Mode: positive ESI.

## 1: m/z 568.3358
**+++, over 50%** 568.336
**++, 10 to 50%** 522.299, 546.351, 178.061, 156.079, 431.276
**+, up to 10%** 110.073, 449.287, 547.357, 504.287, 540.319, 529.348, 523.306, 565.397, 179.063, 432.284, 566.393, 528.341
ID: The ion is C30H47N3NaO6+. Retention 218 s.
Peaks: 522.299 C28H41N3NaO5+ loss of C2H6O; 568.336 C30H47N3NaO6+ precursor

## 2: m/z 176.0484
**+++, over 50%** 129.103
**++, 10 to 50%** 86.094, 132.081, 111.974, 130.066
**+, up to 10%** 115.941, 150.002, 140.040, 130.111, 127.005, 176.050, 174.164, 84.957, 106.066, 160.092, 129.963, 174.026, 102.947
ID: Unknown. Retention 239 s.

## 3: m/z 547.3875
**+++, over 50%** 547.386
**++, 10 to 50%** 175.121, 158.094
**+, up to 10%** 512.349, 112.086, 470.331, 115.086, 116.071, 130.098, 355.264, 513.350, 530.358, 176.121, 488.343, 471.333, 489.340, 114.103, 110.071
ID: The ion is C30H51N4O5+. Likely class: Steroids and steroid derivatives. Retention 240 s.
Peaks: 110.071 C5H8N3+; 112.086 C5H10N3+; 114.103 C5H12N3+; 115.086 C5H11N2O+; 116.071 C5H10NO2+; 130.098 C5H12N3O+; 158.094 C6H12N3O2+; 470.331 C29H44NO4+ loss of CH7N3O; 488.343 C29H46NO5+ loss of CH5N3; 489.340 C28H45N2O5+ loss of C2H6N2; 512.349 C30H46N3O4+ loss of H2O + NH3; 530.358 C30H48N3O5+ loss of NH3

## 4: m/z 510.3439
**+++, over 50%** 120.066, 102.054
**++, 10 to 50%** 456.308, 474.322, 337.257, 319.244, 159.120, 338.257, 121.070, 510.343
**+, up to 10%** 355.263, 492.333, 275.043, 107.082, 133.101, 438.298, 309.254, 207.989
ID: C28H48NO7+; most likely C28H47NO7 as [M+H]+. No structure assigned. Likely class: Steroids and steroid derivatives. Retention 241 s.
Possible structures for C28H47NO7 [M+H]+ (probability): Thr-bMCA, CC(O)C(NC(=O)CCC(C)C1CCC2C3C(O)C(O)C4CC(O)CCC4(C)C3CCC12C)C(=O)O (in silico), p=0.04; Thr-CA, CC(O)C(NC(=O)CCC(C)C1CCC2C3C(O)CC4CC(O)CCC4(C)C3CC(O)C12C)C(=O)O, p=0.03; CC(CCC(=O)NC(CCO)C(=O)O)C1CCC2C3C(O)C(O)C4CC(O)CCC4(C)C3CCC12C (in silico), p=0.03; something else, p=0.90
Peaks: 102.054 C4H8NO2+; 120.066 C4H10NO3+; 133.101 C10H13+; 337.257 C17H37O6+; 338.257 C16H36NO6+; 474.322 C28H44NO5+ loss of 2 H2O; 492.333 C28H46NO6+ loss of H2O; 510.343 C28H48NO7+ precursor

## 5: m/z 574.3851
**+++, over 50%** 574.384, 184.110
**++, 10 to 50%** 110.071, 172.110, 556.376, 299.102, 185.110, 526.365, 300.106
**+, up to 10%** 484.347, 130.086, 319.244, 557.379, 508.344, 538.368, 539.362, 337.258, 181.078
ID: C32H52N3O6+; most likely C32H51N3O6 as [M+H]+. No structure assigned. Likely class: Steroids and steroid derivatives. Retention 241 s.
Peaks: 110.071 C5H8N3+; 130.086 C6H12NO2+; 172.110 C7H14N3O2+; 181.078 C12H9N2+; 184.110 C8H14N3O2+; 185.110 C12H13N2+; 299.102 C16H15N2O4+; 300.106 C20H14NO2+; 319.244 C24H31+; 484.347 C30H46NO4+ loss of C2H6N2O2; 526.365 C31H48N3O4+ loss of CH4O2; 538.368 C32H48N3O4+ loss of 2 H2O; 556.376 C32H50N3O5+ loss of H2O; 574.384 C32H52N3O6+ precursor

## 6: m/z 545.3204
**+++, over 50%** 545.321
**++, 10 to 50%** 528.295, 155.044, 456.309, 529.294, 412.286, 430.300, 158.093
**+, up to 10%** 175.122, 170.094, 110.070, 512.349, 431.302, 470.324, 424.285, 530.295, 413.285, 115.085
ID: The ion is C28H46N2NaO7+. Likely class: Steroids and steroid derivatives. Retention 242 s.
Peaks: 170.094 C10H13NNa+; 175.122 C9H16N2Na+; 413.285 C25H37N2O3+; 470.324 C27H45NNaO4+ loss of CHNO3; 528.295 C28H43NNaO7+ loss of NH3; 529.294 C27H42N2NaO7+ loss of CH4; 545.321 C28H46N2NaO7+ precursor

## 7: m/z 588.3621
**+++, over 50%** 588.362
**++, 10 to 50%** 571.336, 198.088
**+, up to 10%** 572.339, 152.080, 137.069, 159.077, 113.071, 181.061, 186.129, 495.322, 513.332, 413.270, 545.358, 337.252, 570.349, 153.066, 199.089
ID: The ion is C30H51N3NaO7+. Likely class: Steroids and steroid derivatives. Retention 247 s.
Peaks: 113.071 C5H9N2O+; 137.069 C5H10N2NaO+; 152.080 C5H11N3NaO+; 153.066 C7H9N2O2+; 186.129 C13H16N+; 513.332 C28H46N2NaO5+ loss of C2H5NO2; 545.358 C29H50N2NaO6+ loss of HNCO; 570.349 C30H49N3NaO6+ loss of H2O; 571.336 C30H48N2NaO7+ loss of NH3; 588.362 C30H51N3NaO7+ precursor

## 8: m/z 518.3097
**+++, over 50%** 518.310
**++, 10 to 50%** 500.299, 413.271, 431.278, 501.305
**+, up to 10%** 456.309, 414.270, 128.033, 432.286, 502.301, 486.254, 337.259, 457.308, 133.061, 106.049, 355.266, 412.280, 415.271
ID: C27H45NNaO7+; most likely C27H45NO7 as [M+Na]+. No structure assigned. Likely class: Steroids and steroid derivatives. Retention 249 s.
Peaks: 106.049 C3H8NO3+; 128.033 C3H7NNaO3+; 133.061 C7H10NaO+; 337.259 C17H37O6+; 414.270 C25H36NO4+; 456.309 C26H43NNaO4+ loss of CH2O3; 500.299 C27H43NNaO6+ loss of H2O; 518.310 C27H45NNaO7+ precursor

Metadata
Mass spectrometer: maXis
Run type: standard
Method: maXis Q-ToF LC-MS/MS
Material: synthetic conjugated bile acid mixture (bile acids CA, CDCA, DCA, HDCA, UDCA, muricholic acids with amino acids)
Dataset: Synthetic Conjugated Bile Acid Mixtures qtof
